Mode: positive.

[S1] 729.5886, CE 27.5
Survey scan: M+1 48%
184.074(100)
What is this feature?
[M+H]+ of SM 36:2;O2, C41H81N2O6P. RT 8.8 min.
Peaks: m/z 184.074 C5H15NO4P+

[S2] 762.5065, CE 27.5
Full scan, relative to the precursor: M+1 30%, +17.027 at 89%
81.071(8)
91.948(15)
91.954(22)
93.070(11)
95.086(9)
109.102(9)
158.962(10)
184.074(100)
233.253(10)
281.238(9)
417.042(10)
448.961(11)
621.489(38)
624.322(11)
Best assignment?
Composition C43H73NO8P+; not identified further. Class: Glycerophospholipids. RT 7.5 min.
Peaks: m/z 184.074 C5H15NO4P+ | m/z 109.102 C8H13+ | m/z 95.086 C7H11+ | m/z 93.070 C7H9+ | m/z 81.071 C6H9+

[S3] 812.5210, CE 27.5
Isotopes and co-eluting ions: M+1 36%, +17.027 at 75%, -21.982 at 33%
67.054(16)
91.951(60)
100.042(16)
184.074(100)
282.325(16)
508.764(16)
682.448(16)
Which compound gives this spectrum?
Tentative composition C47H75NO8P+. RT 7.5 min.
Peaks: m/z 184.074 C5H15NO4P+ | m/z 67.054 C5H7+

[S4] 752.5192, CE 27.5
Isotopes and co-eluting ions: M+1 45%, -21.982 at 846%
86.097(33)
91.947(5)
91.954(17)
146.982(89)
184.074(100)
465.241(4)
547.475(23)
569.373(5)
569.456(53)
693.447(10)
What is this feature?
Composition C40H76NNaO8P+; not identified further. Class: Glycerophospholipids. RT 7.7 min.
Peaks: m/z 693.447 C37H67NaO8P+ (loss of C3H9N) | m/z 465.241 C23H39NaO6P+ | m/z 146.982 C2H5NaO4P+ | m/z 86.097 C5H12N+

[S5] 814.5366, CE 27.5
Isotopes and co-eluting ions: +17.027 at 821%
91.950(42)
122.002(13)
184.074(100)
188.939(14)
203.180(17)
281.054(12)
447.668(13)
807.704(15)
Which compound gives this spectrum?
The ion is best explained as C47H77NO8P+. RT 8.4 min.
Peaks: m/z 203.180 C15H23+ | m/z 184.074 C5H15NO4P+ | m/z 122.002 C2H5NO3P+

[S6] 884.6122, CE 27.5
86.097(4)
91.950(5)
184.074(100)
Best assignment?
phosphatidylcholine; PC 44:9; C52H86NO8P; [M+H]+. RT 9.2 min.
Peaks: m/z 184.074 C5H15NO4P+ | m/z 86.097 C5H12N+

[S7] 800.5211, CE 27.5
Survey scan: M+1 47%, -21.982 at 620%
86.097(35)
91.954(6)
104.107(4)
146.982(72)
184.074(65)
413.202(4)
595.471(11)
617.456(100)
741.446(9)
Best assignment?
Ion C44H76NNaO8P+, likely [M+Na]+ of C44H76NO8P; structure open. Class: Glycerophospholipids. RT 6.9 min.
Peaks: m/z 741.446 C41H67NaO8P+ (loss of C3H9N) | m/z 146.982 C2H5NaO4P+ | m/z 104.107 C5H14NO+ | m/z 86.097 C5H12N+

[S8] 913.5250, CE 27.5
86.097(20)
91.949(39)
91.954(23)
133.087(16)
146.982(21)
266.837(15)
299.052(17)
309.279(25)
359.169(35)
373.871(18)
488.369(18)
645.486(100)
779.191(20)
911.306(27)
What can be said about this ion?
No confident match or formula. RT 7.9 min.

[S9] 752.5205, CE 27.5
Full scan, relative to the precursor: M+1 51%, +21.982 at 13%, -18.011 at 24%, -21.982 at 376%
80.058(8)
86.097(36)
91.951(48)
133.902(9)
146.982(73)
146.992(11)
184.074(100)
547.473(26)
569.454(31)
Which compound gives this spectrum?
Composition C40H76NNaO8P+; not identified further. Class: Glycerophospholipids. RT 7.3 min.
Peaks: m/z 146.982 C2H5NaO4P+ | m/z 86.097 C5H12N+

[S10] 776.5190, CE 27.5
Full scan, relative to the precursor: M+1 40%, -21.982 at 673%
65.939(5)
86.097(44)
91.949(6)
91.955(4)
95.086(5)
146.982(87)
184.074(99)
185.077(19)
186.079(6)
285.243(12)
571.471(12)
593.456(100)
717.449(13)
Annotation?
Composition C42H76NNaO8P+; not identified further. Class: Glycerophospholipids. RT 7.4 min.
Peaks: m/z 717.449 C39H67NaO8P+ (loss of C3H9N) | m/z 285.243 C17H33O3+ | m/z 146.982 C2H5NaO4P+ | m/z 95.086 C7H11+ | m/z 86.097 C5H12N+

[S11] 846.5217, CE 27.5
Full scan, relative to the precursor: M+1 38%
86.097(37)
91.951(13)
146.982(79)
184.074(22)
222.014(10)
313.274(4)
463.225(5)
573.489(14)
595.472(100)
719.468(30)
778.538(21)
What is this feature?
No confident match or formula. RT 8.2 min.

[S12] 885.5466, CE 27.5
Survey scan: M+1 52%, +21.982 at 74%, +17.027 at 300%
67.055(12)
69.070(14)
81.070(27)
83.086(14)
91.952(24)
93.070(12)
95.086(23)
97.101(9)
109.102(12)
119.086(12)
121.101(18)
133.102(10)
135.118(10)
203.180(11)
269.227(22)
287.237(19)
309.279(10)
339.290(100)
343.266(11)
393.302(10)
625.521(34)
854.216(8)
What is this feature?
Ion C47H82O13P+, likely [M+H]+ of C47H81O13P; structure open. Class: Glycerophospholipids. RT 8.1 min.
Peaks: m/z 393.302 C24H41O4+ | m/z 343.266 C23H35O2+ | m/z 339.290 C21H39O3+ | m/z 309.279 C20H37O2+ | m/z 287.237 C20H31O+ | m/z 269.227 C20H29+ | m/z 203.180 C15H23+ | m/z 135.118 C10H15+ | m/z 133.102 C10H13+ | m/z 121.101 C9H13+ | m/z 119.086 C9H11+ | m/z 109.102 C8H13+ | m/z 97.101 C7H13+ | m/z 95.086 C7H11+ | m/z 93.070 C7H9+ | m/z 83.086 C6H11+ | m/z 81.070 C6H9+ | m/z 69.070 C5H9+ | m/z 67.055 C5H7+

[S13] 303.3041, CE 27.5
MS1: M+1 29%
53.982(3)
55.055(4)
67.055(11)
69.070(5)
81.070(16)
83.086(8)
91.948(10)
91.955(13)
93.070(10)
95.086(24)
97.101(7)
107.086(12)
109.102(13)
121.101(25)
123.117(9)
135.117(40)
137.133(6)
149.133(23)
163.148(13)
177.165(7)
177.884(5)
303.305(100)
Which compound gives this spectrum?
Composition C22H39+; not identified further. RT 6.0 min.
Candidates for C22H38 [M+H]+, with the chance of each: CCC=CCC=CCC=CCC=CCCCCCCCCC (in silico), p=0.11 | other, p=0.89
Peaks: m/z 303.305 precursor | m/z 177.165 C13H21+ | m/z 163.148 C12H19+ | m/z 149.133 C11H17+ | m/z 137.133 C10H17+ | m/z 135.117 C10H15+ | m/z 123.117 C9H15+ | m/z 121.101 C9H13+ | m/z 109.102 C8H13+ | m/z 107.086 C8H11+ | m/z 97.101 C7H13+ | m/z 95.086 C7H11+ | m/z 93.070 C7H9+ | m/z 83.086 C6H11+ | m/z 81.070 C6H9+ | m/z 69.070 C5H9+ | m/z 67.055 C5H7+ | m/z 55.055 C4H7+

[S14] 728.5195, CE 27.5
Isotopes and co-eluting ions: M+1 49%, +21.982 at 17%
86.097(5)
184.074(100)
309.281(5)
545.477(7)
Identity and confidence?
[M+H]+ of PC 32:3, C40H74NO8P. RT 7.2 min.
Peaks: m/z 309.281 C20H37O2+ | m/z 184.074 C5H15NO4P+ | m/z 86.097 C5H12N+

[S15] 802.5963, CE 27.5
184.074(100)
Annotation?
[M+H]+ of PC 36:2;O, C44H84NO9P. RT 6.8 min.
Peaks: m/z 184.074 C5H15NO4P+

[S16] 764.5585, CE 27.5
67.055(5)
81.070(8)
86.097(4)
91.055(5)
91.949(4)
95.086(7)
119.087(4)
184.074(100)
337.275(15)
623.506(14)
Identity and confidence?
Ion C44H79NO7P+, likely [M+H]+ of C44H78NO7P; structure open. Class: Glycerophospholipids. RT 8.2 min.
Peaks: m/z 337.275 C21H37O3+ | m/z 184.074 C5H15NO4P+ | m/z 119.087 C9H11+ | m/z 95.086 C7H11+ | m/z 91.055 C7H7+ | m/z 86.097 C5H12N+ | m/z 81.070 C6H9+ | m/z 67.055 C5H7+

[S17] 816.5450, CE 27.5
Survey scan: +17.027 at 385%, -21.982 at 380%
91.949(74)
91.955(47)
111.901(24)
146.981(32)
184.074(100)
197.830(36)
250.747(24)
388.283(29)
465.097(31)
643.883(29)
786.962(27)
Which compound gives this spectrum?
No confident match or formula. RT 7.7 min.

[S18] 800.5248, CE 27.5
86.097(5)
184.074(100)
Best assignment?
Ion C46H75NO8P+, likely [M+H]+ of C46H74NO8P; structure open. Class: Glycerophospholipids. RT 6.5 min.
Peaks: m/z 184.074 C5H15NO4P+ | m/z 86.097 C5H12N+

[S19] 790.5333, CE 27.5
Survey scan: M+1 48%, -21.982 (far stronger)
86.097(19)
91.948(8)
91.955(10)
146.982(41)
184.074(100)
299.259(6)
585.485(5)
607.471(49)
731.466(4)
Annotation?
Composition C43H78NNaO8P+; not identified further. RT 8.0 min.
Peaks: m/z 731.466 C40H69NaO8P+ (loss of C3H9N) | m/z 299.259 C18H35O3+ | m/z 146.982 C2H5NaO4P+ | m/z 86.097 C5H12N+

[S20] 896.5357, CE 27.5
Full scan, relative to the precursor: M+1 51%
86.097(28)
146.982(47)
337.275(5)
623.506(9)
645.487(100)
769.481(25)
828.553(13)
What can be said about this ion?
Not annotated. RT 7.8 min.

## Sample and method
Sample origin: Mus musculus
Mass spectrometer: Thermo Q Exactive Orbitrap
Treatment: vehicle
Medium: high-fat diet
Material: blood plasma
Sample metadata: chromatography: Reversed phase; Thermo Acclaim C30 (150 x 2.1mm,3um); sample source: Plasma; diet: HFD
Title: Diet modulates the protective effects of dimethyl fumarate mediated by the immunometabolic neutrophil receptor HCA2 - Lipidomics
